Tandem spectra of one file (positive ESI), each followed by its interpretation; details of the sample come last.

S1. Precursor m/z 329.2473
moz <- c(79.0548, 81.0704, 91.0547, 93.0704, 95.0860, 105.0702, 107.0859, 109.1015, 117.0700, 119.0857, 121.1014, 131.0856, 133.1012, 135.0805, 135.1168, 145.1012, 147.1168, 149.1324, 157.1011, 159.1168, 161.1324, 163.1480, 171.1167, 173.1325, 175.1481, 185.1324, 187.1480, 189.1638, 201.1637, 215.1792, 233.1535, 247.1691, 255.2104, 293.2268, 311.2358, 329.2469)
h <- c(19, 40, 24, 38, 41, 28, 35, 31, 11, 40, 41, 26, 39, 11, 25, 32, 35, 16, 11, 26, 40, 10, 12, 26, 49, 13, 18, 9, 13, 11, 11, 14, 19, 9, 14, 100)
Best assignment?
The ion is C22H33O2+. Estimated probability 1.00. RT 583 s.

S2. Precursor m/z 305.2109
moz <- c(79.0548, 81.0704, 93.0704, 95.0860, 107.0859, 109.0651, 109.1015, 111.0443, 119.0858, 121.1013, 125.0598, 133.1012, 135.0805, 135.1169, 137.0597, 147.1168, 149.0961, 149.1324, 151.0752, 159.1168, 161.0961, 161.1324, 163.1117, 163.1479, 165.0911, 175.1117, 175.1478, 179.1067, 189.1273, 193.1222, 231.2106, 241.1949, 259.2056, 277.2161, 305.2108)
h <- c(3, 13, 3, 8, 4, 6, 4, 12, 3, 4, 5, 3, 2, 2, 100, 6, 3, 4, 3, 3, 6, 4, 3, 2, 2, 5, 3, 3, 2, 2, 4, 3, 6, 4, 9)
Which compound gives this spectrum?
Peaks explained: 137.0597 C8H9O2+, 111.0443 C6H7O2+, 81.0704 C6H9+. The ion is C19H29O3+. Estimated probability 0.98. RT 584 s.

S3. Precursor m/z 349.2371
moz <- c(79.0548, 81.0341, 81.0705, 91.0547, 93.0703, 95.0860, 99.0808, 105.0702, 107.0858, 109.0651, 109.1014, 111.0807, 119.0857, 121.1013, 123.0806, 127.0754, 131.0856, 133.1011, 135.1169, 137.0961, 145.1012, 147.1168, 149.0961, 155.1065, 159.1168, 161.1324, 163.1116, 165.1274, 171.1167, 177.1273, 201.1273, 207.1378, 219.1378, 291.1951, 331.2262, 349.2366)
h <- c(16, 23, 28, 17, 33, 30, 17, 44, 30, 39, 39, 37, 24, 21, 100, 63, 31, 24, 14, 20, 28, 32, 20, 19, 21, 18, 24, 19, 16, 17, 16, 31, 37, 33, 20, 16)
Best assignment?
Main product ions: 127.0754 C7H11O2+, 109.1014 C8H13+, 109.0651 C7H9O+, 105.0702 C8H9+. The ion is C21H33O4+. Estimated probability 1.00. RT 584 s.

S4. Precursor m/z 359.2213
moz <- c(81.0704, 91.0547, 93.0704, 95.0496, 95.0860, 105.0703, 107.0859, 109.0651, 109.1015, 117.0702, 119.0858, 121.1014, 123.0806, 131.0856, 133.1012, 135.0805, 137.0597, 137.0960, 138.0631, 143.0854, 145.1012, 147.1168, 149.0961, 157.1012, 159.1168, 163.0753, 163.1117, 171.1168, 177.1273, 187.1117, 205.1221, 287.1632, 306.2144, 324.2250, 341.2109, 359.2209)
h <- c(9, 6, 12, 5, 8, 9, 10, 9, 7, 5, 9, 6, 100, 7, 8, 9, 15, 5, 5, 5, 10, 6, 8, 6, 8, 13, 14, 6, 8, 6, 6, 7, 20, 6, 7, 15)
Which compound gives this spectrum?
Assigned ions: 163.1117 C11H15O+, 163.0753 C10H11O2+, 137.0597 C8H9O2+. The ion is C22H31O4+. Estimated probability 1.00. RT 585 s.

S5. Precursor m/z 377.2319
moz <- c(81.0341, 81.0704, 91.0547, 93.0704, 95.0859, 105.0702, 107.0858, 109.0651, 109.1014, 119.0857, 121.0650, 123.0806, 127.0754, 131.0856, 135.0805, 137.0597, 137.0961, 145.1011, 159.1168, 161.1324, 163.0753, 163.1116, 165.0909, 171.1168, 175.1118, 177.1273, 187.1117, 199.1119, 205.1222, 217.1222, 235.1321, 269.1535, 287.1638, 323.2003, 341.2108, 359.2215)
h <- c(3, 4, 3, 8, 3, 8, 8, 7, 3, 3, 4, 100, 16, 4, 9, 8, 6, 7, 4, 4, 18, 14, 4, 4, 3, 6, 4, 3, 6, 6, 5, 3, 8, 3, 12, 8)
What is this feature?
Assigned ions: 163.0753 C10H11O2+, 127.0754 C7H11O2+. The ion is C22H33O5+. Estimated probability 1.00. RT 587 s.

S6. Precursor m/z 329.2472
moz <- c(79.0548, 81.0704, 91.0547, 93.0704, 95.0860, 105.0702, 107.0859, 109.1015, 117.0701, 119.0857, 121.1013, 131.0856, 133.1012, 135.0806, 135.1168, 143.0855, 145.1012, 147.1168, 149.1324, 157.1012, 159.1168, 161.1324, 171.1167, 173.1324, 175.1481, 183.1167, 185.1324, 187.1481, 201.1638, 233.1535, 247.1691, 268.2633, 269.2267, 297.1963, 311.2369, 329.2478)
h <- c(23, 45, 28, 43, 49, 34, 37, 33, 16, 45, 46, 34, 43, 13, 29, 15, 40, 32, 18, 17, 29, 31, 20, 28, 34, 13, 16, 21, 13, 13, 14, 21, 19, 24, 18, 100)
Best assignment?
Fragments: 119.0857 C9H11+, 107.0859 C8H11+, 105.0702 C8H9+, 95.0860 C7H11+, 93.0704 C7H9+, 81.0704 C6H9+. The ion is C22H33O2+. Likely class: Fatty Acyls. Estimated probability 1.00. RT 589 s.

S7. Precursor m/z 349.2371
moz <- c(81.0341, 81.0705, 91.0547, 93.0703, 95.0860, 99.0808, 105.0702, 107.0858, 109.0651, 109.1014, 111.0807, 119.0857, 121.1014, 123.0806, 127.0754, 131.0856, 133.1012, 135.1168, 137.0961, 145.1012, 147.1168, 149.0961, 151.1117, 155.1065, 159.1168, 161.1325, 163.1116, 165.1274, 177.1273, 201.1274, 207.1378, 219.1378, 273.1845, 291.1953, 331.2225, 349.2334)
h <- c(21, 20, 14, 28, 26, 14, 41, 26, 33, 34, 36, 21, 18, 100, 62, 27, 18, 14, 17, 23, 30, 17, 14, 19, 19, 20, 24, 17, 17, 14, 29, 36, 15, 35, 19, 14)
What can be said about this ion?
Fragments: 291.1953 C18H27O3+, 219.1378 C14H19O2+, 127.0754 C7H11O2+, 111.0807 C7H11O+, 109.1014 C8H13+, 105.0702 C8H9+. The ion is C21H33O4+. Estimated probability 1.00. RT 590 s.

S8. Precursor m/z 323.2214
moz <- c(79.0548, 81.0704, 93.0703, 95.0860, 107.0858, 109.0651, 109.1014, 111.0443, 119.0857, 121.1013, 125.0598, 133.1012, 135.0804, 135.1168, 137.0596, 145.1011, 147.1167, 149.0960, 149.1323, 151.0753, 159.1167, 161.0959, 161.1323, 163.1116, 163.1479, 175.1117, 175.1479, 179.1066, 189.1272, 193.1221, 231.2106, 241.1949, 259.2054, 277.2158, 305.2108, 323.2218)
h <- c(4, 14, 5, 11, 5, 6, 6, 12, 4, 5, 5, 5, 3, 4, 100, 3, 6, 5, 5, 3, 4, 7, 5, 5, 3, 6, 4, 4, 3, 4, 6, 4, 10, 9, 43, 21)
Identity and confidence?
Fragment formulas: 305.2108 C19H29O3+, 137.0596 C8H9O2+, 111.0443 C6H7O2+, 81.0704 C6H9+. Likely formula C19H30O4 ([M+H]+, ion C19H31O4+). Estimated probability 0.76. RT 591 s.

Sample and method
Source given for the study: environmental samples
Mass spectrometer: Q Exactive
Material: seawater dissolved organic matter
Extract: PPL solid-phase extraction
Setting: sea foam
Project: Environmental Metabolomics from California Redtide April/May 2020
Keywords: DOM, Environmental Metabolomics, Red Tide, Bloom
